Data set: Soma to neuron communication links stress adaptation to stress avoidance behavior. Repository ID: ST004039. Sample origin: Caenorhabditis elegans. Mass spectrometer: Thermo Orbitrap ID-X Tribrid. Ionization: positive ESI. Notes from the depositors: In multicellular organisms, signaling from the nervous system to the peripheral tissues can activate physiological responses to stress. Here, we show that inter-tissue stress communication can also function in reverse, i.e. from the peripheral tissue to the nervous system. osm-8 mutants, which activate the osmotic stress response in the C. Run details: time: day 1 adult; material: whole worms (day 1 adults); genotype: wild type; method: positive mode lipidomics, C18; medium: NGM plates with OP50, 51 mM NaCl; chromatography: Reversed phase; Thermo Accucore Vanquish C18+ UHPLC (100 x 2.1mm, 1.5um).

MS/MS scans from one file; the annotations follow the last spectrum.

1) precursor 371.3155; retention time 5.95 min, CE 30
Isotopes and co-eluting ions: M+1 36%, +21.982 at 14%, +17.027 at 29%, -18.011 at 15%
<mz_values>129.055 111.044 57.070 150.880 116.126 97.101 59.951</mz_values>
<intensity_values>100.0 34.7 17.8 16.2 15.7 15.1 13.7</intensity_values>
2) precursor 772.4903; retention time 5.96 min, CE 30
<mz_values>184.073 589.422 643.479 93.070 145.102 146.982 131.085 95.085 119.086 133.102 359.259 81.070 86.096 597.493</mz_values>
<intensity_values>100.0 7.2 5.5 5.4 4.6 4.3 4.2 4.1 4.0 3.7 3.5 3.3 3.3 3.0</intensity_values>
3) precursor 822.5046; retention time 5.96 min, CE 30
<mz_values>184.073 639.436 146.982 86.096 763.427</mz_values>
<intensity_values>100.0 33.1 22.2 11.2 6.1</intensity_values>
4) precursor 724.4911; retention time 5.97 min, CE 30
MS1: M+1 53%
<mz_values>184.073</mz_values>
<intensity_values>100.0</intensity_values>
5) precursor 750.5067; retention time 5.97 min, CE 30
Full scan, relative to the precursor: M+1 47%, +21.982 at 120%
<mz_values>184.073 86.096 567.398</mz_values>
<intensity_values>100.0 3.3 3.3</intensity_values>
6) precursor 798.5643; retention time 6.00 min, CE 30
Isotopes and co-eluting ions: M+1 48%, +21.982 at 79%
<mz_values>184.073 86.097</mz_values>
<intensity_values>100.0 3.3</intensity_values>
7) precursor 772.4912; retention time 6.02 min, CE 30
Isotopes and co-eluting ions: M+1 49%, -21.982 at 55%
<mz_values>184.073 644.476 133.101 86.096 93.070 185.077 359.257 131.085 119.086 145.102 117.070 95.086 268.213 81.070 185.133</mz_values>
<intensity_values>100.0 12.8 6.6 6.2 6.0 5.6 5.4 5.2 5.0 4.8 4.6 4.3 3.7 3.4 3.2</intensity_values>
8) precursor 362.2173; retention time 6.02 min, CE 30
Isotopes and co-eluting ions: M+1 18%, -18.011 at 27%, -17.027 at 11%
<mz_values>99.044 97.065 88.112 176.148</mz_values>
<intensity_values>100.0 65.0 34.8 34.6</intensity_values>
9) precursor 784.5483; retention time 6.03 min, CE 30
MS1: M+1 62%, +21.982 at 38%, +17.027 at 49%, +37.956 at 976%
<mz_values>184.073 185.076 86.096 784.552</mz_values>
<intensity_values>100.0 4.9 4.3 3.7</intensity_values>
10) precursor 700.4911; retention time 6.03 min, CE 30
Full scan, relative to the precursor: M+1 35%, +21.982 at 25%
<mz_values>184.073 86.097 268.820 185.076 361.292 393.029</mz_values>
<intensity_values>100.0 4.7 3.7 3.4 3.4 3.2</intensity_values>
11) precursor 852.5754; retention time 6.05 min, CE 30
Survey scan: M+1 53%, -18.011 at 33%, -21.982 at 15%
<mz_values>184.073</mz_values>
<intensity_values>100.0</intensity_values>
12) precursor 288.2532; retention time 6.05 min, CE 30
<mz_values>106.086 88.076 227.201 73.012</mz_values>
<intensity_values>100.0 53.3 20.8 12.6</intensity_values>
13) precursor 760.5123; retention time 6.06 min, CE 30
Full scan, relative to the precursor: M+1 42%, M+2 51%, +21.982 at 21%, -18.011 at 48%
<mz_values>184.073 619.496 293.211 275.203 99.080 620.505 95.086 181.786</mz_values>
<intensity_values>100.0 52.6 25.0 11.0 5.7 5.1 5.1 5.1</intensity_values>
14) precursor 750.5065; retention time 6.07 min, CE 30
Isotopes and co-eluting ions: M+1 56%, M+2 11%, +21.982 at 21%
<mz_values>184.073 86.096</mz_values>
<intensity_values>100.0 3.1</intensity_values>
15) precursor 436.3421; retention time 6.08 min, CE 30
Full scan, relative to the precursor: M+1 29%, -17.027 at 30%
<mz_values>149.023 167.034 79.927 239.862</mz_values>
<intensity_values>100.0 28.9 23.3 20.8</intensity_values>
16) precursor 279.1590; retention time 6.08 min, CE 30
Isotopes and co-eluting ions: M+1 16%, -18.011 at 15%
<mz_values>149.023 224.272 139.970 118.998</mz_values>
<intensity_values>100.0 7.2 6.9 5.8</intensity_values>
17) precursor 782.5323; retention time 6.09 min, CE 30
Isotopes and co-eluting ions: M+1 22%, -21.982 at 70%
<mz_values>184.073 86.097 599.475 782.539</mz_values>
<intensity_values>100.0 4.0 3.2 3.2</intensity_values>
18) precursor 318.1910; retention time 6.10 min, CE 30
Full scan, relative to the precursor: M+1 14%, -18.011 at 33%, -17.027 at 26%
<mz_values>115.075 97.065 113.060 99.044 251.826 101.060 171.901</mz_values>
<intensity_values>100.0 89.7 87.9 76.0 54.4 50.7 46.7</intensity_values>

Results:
1 (371.3155): Ion formula C22H43O4+; adduct and structure open.
Fragment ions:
- 57.070 C4H9+
- 97.101 C7H13+
- 111.044 C6H7O2+
- 129.055 C6H9O3+
2 (772.4903): Ion formula C42H72NNaO8P+; adduct and structure open. Likely class: Glycerophospholipids. This ion alone may not settle the call. (p = 0.92).
Fragment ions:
- 93.070 C7H9+
- 95.085 C7H11+
- 119.086 C9H11+
- 131.085 C10H11+
- 145.102 C11H13+
- 146.982 C2H5NaO4P+
3 (822.5046): Ion formula C46H74NNaO8P+; adduct and structure open. Likely class: Glycerophospholipids.
Fragment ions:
- 86.096 C5H12N+
- 146.982 C2H5NaO4P+
4 (724.4911): C40H71NO8P+; most likely C40H70NO8P as [M+H]+. No structure assigned. Likely class: Glycerophospholipids.
Fragment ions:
- 184.073 C5H15NO4P+
5 (750.5067): Level 3: PC 34:6 | C42H72NO8P | [M+H]+.
Fragment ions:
- 184.073 C5H15NO4P+
6 (798.5643): Lipid PC 36:4;O (C44H80NO9P, [M+H]+); chains and positions are not fixed.
Fragment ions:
- 184.073 C5H15NO4P+
7 (772.4912): [M+H]+ of PC 36:9, C44H70NO8P (rule-based lipid annotation). Sum composition; the individual chains are not resolved.
Fragment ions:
- 86.096 C5H12N+
- 93.070 C7H9+
- 95.086 C7H11+
- 117.070 C9H9+
- 119.086 C9H11+
- 131.085 C10H11+
- 133.101 C10H13+
- 145.102 C11H13+
- 184.073 C5H15NO4P+
- 359.257 C23H35O3+
8 (362.2173): Ion formula C17H32NO7+; adduct and structure open.
Fragment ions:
- 97.065 C6H9O+
- 99.044 C5H7O2+
9 (784.5483): Best ion formula, uncertain: C43H79NO9P+.
Fragment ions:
- 86.096 C5H12N+
- 184.073 C5H15NO4P+
- 784.552 C43H79NO9P+ (precursor)
10 (700.4911): Lipid: PC 30:3 (C38H70NO8P, [M+H]+). Only the total of carbons and double bonds is known.
Fragment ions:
- 86.097 C5H12N+
- 184.073 C5H15NO4P+
11 (852.5754): Ion formula C47H83NO10P+; adduct and structure open.
Fragment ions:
- 184.073 C5H15NO4P+
12 (288.2532): Lauryl diethanolamide, CCCCCCCCCCCC(=O)N(CCO)CCO or a close isomer (C16H33NO3, [M+H]+). Likely class: Fatty Acyls.
Candidates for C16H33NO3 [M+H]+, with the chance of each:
- 0.16 Lauryl diethanolamide, CCCCCCCCCCCC(=O)N(CCO)CCO
- 0.84 something else
Fragment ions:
- 88.076 C4H10NO+
- 106.086 C4H12NO2+
- 227.201 C14H27O2+ loss of C2H7NO
13 (760.5123): Ion formula C40H75NO10P+; adduct and structure open. Likely class: Glycerophospholipids. (p = 0.97).
Fragment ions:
- 95.086 C7H11+
- 99.080 C6H11O+
- 184.073 C5H15NO4P+
- 293.211 C18H29O3+
14 (750.5065): C42H73NO8P+; most likely C42H72NO8P as [M+H]+. No structure assigned. Likely class: Glycerophospholipids. (p = 0.94).
Fragment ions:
- 184.073 C5H15NO4P+
15 (436.3421): Ion formula C26H46NO4+; adduct and structure open. Likely class: Benzene and substituted derivatives.
Candidates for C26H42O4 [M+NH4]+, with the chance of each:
- 0.17 Dinonyl phthalate, CCCCCCCCCOC(=O)c1ccccc1C(=O)OCCCCCCCCC
- 0.05 2-octadecoxycarbonylbenzoic acid, CCCCCCCCCCCCCCCCCCOC(=O)c1ccccc1C(=O)O
- 0.04 Octyl decyl phthalate, CCCCCCCCCCOC(=O)c1ccccc1C(=O)OCCCCCCCC
- 0.74 something else
Fragment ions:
- 149.023 C8H5O3+
- 167.034 C8H7O4+
16 (279.1590): Ion formula C16H23O4+; adduct and structure open. Likely class: Benzene and substituted derivatives. (p = 1.00).
Candidates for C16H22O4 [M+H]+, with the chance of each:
- 0.26 Dibutyl phthalate, CCCCOC(=O)c1ccccc1C(=O)OCCCC
- 0.04 Octyl hydrogen phthalate, CCCCCCCCOC(=O)c1ccccc1C(=O)O
- 0.04 Diisobutyl phthalate, CC(C)COC(=O)c1ccccc1C(=O)OCC(C)C
- 0.66 something else
Fragment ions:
- 149.023 C8H5O3+
17 (782.5323): Ion formula C41H78NNaO9P+; adduct and structure open. Likely class: Glycerophospholipids. This ion alone may not settle the call. (p = 0.91)
18 (318.1910): Best ion formula, uncertain: C15H28NO6+.
Fragment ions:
- 97.065 C6H9O+
- 99.044 C5H7O2+
- 101.060 C5H9O2+
- 113.060 C6H9O2+
- 115.075 C6H11O2+
